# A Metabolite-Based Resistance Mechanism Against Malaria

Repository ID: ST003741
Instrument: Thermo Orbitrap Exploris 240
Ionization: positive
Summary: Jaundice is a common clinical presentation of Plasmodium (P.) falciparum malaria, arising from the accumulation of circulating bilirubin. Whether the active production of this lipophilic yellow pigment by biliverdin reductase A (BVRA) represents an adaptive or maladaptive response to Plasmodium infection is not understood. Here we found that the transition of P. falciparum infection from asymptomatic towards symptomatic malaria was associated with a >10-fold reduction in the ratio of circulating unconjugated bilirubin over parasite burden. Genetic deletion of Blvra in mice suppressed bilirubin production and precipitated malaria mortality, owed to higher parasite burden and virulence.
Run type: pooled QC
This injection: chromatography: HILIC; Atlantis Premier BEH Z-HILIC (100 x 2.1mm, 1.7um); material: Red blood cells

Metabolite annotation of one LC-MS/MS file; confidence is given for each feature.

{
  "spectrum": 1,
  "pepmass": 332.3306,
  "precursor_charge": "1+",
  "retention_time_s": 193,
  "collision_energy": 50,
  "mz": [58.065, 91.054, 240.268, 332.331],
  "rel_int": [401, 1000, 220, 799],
  "ann": ["C3H8N+", "C7H7+", "C16H34N+ (loss of C7H8)", "C23H42N+ precursor"]
}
Benzyl-dimethyl-tetradecylammonium, CCCCCCCCCCCCCC[N+](C)(C)Cc1ccccc1 or a close isomer (C23H42N, [M]+).
Chance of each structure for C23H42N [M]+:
- Benzyl-dimethyl-tetradecylammonium, CCCCCCCCCCCCCC[N+](C)(C)Cc1ccccc1: 97%
- not listed: 3%

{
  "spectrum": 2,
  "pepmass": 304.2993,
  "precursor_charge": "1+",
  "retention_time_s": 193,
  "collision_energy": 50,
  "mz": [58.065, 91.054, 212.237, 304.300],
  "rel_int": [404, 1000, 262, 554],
  "ann": ["C3H8N+", "C7H7+", "C14H30N+ (loss of C7H8)", "C21H38N+ precursor"]
}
Benzododecinium, CCCCCCCCCCCC[N+](C)(C)Cc1ccccc1 or a close isomer (C21H38N, [M]+). Likely class: Benzene and substituted derivatives.
Chance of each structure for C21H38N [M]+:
- Benzododecinium, CCCCCCCCCCCC[N+](C)(C)Cc1ccccc1: 97%
- not listed: 3%

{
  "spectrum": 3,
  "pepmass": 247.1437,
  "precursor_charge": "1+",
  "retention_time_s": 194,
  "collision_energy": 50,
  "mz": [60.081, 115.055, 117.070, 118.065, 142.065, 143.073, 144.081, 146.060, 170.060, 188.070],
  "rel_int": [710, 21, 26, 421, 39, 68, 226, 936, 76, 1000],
  "ann": ["C3H10N+ protonated trimethylamine", "C9H7+", "C9H9+", "C8H8N+ from *c1c[nH]c2ccccc12", "C10H8N+", "", "C10H10N+", "C9H8NO+", "C11H8NO+ (loss of C3H11NO)", "C11H10NO2+ (loss of C3H9N)"]
}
Putatively Hypaphorine (C14H18N2O2, [M+H]+): C[N+](C)(C)C(Cc1c[nH]c2ccccc12)C(=O)[O-]

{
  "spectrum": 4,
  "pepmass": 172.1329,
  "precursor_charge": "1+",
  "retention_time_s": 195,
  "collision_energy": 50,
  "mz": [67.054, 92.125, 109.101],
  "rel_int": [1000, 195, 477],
  "ann": ["C5H7+", "", "C8H13+ (loss of CH5NO2)"]
}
The ion is C9H18NO2+.

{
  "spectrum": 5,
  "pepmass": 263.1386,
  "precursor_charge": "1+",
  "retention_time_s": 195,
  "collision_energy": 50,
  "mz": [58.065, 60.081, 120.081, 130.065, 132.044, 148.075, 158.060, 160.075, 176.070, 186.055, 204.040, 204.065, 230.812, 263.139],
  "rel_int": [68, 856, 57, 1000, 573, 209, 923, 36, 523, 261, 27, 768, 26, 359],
  "ann": ["C3H8N+", "C3H10N+", "C8H10N+", "C9H8N+", "C8H6NO+", "C9H10NO+", "C10H8NO+", "", "C10H10NO2+ (loss of C4H9NO)", "C11H8NO2+ (loss of C3H11NO)", "", "C11H10NO3+ (loss of C3H9N)", "", "C14H19N2O3+ precursor"]
}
The ion is C14H19N2O3+.

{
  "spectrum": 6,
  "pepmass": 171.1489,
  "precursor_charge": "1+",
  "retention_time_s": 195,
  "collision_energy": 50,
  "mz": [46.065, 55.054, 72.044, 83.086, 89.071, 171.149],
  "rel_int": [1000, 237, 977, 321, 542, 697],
  "ann": ["C2H8N+", "C4H7+", "C3H6NO+ (loss of C6H13N)", "C6H11+ from *C1CCCCC1", "C3H9N2O+ (loss of C6H10)", "C9H19N2O+ precursor"]
}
[M+H]+ of C9H18N2O: 3-Cyclohexyl-1,1-dimethylurea, CN(C)C(=O)NC1CCCCC1.
Chance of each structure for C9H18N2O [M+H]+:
- 3-Cyclohexyl-1,1-dimethylurea, CN(C)C(=O)NC1CCCCC1: 92%
- not listed: 8%

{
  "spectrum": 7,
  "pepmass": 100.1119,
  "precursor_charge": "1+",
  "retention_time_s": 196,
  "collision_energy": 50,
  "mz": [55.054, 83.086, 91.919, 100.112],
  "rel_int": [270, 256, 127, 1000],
  "ann": ["C4H7+ (loss of C2H7N)", "C6H11+ (loss of NH3)", "", "C6H14N+ precursor"]
}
The ion is C6H14N+.

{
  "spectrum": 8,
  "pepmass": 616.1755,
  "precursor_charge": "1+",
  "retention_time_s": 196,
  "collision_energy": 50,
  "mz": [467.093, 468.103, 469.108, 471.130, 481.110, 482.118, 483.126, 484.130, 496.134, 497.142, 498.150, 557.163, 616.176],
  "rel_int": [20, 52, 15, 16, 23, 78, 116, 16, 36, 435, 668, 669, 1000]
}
No annotation.

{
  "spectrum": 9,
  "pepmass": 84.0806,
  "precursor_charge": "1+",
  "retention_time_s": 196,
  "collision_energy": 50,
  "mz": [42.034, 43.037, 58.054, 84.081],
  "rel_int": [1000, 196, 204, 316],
  "ann": ["C2H4N+ (loss of C3H6)", "", "", "C5H10N+ precursor"]
}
The ion is C5H10N+. May be an in-source fragment.

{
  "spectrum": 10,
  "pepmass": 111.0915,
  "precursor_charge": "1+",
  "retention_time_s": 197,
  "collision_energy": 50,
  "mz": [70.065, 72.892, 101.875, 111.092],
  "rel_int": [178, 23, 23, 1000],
  "ann": ["C4H8N+ (loss of C2H3N)", "", "", "C6H11N2+ precursor"]
}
The ion is C6H11N2+.

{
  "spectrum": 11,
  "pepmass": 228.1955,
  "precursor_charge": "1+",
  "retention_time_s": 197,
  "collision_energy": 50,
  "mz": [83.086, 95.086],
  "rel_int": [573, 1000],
  "ann": ["C6H11+", "C7H11+"]
}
The ion is C13H26NO2+.

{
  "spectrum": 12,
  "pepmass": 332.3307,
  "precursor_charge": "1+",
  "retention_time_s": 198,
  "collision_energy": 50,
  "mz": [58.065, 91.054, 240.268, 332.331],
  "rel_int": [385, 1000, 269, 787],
  "ann": ["C3H8N+", "C7H7+", "C16H34N+ (loss of C7H8)", "C23H42N+ precursor"]
}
Benzyl-dimethyl-tetradecylammonium, CCCCCCCCCCCCCC[N+](C)(C)Cc1ccccc1 or a close isomer (C23H42N, [M]+).
Chance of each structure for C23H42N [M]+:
- Benzyl-dimethyl-tetradecylammonium, CCCCCCCCCCCCCC[N+](C)(C)Cc1ccccc1: 97%
- not listed: 3%

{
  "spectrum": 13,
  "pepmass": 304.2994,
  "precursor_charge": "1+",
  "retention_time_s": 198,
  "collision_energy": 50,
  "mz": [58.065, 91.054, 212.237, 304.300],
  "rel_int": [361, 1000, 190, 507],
  "ann": ["C3H8N+", "C7H7+", "C14H30N+ (loss of C7H8)", "C21H38N+ precursor"]
}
Benzododecinium, CCCCCCCCCCCC[N+](C)(C)Cc1ccccc1 or a close isomer (C21H38N, [M]+). Likely class: Benzene and substituted derivatives.
Chance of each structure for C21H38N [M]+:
- Benzododecinium, CCCCCCCCCCCC[N+](C)(C)Cc1ccccc1: 97%
- not listed: 3%

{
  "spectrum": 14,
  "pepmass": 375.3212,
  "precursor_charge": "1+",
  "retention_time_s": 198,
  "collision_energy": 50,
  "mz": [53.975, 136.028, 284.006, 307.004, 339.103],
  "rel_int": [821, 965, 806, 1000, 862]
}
No confident match or formula.

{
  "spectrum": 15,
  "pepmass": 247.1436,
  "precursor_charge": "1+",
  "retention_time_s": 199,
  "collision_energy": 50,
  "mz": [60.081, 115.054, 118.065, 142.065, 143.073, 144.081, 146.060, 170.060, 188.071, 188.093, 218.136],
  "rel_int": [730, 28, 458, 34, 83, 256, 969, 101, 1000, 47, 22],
  "ann": ["C3H10N+ protonated trimethylamine", "C9H7+", "C8H8N+ from *c1c[nH]c2ccccc12", "C10H8N+", "", "C10H10N+", "C9H8NO+", "C11H8NO+ (loss of C3H11NO)", "C11H10NO2+ (loss of C3H9N)", "", ""]
}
Neutral formula C14H18N2O2 ([M+H]+); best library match Hypaphorine, SMILES C[N+](C)(C)C(Cc1c[nH]c2ccccc12)C(=O)[O-].

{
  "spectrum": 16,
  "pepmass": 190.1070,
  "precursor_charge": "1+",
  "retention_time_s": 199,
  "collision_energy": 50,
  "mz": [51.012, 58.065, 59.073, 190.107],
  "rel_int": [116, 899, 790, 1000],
  "ann": ["", "C3H8N+", "", "C8H16NO4+ precursor"]
}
The ion is C8H16NO4+.

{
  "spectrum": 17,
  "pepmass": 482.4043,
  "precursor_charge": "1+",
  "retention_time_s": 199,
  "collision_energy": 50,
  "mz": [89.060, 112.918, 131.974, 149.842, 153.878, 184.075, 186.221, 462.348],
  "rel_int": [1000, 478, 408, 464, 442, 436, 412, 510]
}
No annotation.

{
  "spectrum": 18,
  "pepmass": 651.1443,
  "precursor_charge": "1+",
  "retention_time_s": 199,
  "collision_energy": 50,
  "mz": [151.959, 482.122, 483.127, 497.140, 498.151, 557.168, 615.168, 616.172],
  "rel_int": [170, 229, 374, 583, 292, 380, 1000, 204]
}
Not annotated.

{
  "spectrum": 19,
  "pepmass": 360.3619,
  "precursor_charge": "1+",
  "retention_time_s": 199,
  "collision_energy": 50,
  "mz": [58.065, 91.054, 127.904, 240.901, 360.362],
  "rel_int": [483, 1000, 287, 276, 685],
  "ann": ["C3H8N+", "C7H7+", "", "", "C25H46N+ precursor"]
}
The ion is C25H46N+.

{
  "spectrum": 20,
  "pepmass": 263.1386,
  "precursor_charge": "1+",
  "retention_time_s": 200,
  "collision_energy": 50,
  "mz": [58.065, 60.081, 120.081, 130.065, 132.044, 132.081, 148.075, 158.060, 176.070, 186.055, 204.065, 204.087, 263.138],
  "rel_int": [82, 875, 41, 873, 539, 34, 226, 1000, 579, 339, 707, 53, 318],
  "ann": ["C3H8N+", "C3H10N+", "C8H10N+", "C9H8N+", "C8H6NO+", "", "C9H10NO+", "C10H8NO+", "C10H10NO2+ (loss of C4H9NO)", "C11H8NO2+ (loss of C3H11NO)", "C11H10NO3+ (loss of C3H9N)", "", "C14H19N2O3+ precursor"]
}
The ion is C14H19N2O3+.

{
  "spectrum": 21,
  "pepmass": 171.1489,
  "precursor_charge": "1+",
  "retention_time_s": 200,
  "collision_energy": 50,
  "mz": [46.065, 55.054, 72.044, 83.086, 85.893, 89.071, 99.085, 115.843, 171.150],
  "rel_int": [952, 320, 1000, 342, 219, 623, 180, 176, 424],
  "ann": ["C2H8N+", "C4H7+", "C3H6NO+ (loss of C6H13N)", "C6H11+ from *C1CCCCC1", "", "C3H9N2O+ (loss of C6H10)", "", "", "C9H19N2O+ precursor"]
}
[M+H]+ of C9H18N2O: 3-Cyclohexyl-1,1-dimethylurea, CN(C)C(=O)NC1CCCCC1. Likely class: Organic carbonic acids and derivatives.
Chance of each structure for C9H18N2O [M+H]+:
- 3-Cyclohexyl-1,1-dimethylurea, CN(C)C(=O)NC1CCCCC1: 91%
- not listed: 9%

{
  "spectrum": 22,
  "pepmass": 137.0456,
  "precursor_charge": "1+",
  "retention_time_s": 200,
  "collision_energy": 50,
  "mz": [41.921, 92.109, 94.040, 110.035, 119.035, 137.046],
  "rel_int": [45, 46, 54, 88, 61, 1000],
  "ann": ["", "", "C4H4N3+ (loss of HNCO)", "C4H4N3O+ (loss of HCN)", "C5H3N4+ (loss of H2O)", "C5H5N4O+ precursor"]
}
Ion C5H5N4O+, likely [M+H]+ of C5H4N4O; structure open.
Chance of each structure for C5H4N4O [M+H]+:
- Hypoxanthine, Oc1ncnc2nc[nH]c12: 37%
- Allopurinol, Oc1ncnc2n[nH]cc12: 12%
- not listed: 51%

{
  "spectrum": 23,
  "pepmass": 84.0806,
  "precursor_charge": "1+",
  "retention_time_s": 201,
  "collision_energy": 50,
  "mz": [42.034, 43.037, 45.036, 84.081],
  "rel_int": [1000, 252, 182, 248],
  "ann": ["C2H4N+ (loss of C3H6)", "", "", "C5H10N+ precursor"]
}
The ion is C5H10N+. May be an in-source fragment.

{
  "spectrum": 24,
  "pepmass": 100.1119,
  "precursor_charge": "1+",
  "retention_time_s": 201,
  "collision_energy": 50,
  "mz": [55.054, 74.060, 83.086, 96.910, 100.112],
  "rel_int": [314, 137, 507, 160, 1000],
  "ann": ["C4H7+ (loss of C2H7N)", "", "C6H11+ (loss of NH3)", "", "C6H14N+ precursor"]
}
The ion is C6H14N+.

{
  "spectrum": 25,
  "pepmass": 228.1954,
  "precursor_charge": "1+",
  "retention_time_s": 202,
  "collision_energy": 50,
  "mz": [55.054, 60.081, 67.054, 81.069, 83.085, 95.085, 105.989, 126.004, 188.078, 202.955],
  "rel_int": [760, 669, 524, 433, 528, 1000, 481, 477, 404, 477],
  "ann": ["C4H7+", "C3H10N+", "C5H7+", "C6H9+", "C6H11+", "C7H11+", "", "", "", ""]
}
The ion is C13H26NO2+.
Chance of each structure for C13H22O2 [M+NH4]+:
- Neryl propionate, CCC(=O)OCC=C(C)CCC=C(C)C: 20%
- not listed: 80%

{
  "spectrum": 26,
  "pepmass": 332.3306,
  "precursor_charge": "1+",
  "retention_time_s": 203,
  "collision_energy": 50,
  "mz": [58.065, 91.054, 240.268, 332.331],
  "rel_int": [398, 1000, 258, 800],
  "ann": ["C3H8N+", "C7H7+", "C16H34N+ (loss of C7H8)", "C23H42N+ precursor"]
}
Benzyl-dimethyl-tetradecylammonium, CCCCCCCCCCCCCC[N+](C)(C)Cc1ccccc1 or a close isomer (C23H42N, [M]+).
Chance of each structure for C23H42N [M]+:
- Benzyl-dimethyl-tetradecylammonium, CCCCCCCCCCCCCC[N+](C)(C)Cc1ccccc1: 97%
- not listed: 3%

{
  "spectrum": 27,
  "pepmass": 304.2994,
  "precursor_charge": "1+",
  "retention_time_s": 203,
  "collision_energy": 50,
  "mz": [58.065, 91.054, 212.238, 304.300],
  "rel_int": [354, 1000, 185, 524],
  "ann": ["C3H8N+", "C7H7+", "C14H30N+ (loss of C7H8)", "C21H38N+ precursor"]
}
The ion is C21H38N+.

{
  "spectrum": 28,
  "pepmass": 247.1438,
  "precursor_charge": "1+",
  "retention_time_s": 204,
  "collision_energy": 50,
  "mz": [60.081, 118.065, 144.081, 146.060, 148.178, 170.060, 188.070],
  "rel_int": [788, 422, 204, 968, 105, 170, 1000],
  "ann": ["C3H10N+ protonated trimethylamine", "C8H8N+ from *c1c[nH]c2ccccc12", "C10H10N+", "C9H8NO+", "", "C11H8NO+ (loss of C3H11NO)", "C11H10NO2+ (loss of C3H9N)"]
}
Putatively Hypaphorine (C14H18N2O2, [M+H]+): c1ccc2c(CC(C(=O)[O-])[N+](C)(C)C)c[nH]c2c1 A positional isomer or stereoisomer could give the same spectrum.

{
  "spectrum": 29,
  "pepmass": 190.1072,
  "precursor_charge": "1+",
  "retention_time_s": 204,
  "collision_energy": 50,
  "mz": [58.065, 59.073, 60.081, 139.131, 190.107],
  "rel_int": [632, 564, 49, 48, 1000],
  "ann": ["C3H8N+", "", "C3H10N+", "", "C8H16NO4+ precursor"]
}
The ion is C8H16NO4+.

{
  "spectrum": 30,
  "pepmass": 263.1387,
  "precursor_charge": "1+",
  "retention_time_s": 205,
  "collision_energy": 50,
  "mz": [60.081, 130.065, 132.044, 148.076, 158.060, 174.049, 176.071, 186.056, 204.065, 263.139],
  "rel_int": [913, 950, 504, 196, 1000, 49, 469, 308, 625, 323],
  "ann": ["C3H10N+", "C9H8N+", "C8H6NO+", "C9H10NO+", "C10H8NO+", "", "C10H10NO2+ (loss of C4H9NO)", "C11H8NO2+ (loss of C3H11NO)", "C11H10NO3+ (loss of C3H9N)", "C14H19N2O3+ precursor"]
}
The ion is C14H19N2O3+.
Chance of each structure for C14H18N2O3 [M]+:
- C[N+](C)(C)C(Cc1c[nH]c2ccc(O)cc12)C(=O)[O-]: 30%
- not listed: 70%

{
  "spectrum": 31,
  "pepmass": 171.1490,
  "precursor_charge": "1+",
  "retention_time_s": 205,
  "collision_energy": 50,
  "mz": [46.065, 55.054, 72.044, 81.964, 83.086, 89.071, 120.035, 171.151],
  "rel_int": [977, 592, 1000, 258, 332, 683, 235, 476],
  "ann": ["C2H8N+", "C4H7+", "C3H6NO+ (loss of C6H13N)", "", "C6H11+ from *C1CCCCC1", "C3H9N2O+ (loss of C6H10)", "", "C9H19N2O+ precursor"]
}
[M+H]+ of C9H18N2O: 3-Cyclohexyl-1,1-dimethylurea, CN(C)C(=O)NC1CCCCC1.
Chance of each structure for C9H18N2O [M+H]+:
- 3-Cyclohexyl-1,1-dimethylurea, CN(C)C(=O)NC1CCCCC1: 92%
- not listed: 8%

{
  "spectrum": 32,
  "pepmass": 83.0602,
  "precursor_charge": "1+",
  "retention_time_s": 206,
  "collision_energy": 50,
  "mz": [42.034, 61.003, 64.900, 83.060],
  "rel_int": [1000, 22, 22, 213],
  "ann": ["C2H4N+ (loss of C2H3N)", "", "", "C4H7N2+ precursor"]
}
The ion is C4H7N2+.

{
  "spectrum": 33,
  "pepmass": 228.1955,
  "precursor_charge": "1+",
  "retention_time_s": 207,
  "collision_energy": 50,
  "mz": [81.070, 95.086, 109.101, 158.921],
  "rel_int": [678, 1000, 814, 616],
  "ann": ["C6H9+", "C7H11+", "C8H13+", ""]
}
The ion is C13H26NO2+.
